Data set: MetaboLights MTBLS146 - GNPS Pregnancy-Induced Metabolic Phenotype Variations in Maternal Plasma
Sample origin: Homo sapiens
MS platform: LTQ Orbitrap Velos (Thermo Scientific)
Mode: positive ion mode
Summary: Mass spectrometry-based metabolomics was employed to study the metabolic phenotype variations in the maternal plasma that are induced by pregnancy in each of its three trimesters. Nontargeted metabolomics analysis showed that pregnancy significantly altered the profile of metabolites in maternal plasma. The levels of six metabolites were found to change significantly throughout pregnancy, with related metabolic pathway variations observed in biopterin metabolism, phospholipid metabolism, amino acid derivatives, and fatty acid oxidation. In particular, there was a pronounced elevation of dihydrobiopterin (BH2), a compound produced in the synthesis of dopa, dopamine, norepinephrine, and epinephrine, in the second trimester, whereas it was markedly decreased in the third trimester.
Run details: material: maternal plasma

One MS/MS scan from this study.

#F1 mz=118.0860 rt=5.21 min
72.0808=999(C4H10N+)  74.9653=142  87.0919=15  88.9766=95  91.1122=42  99.9872=142  100.9749=95

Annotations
F1 (118.0860): The ion is C5H12NO2+.
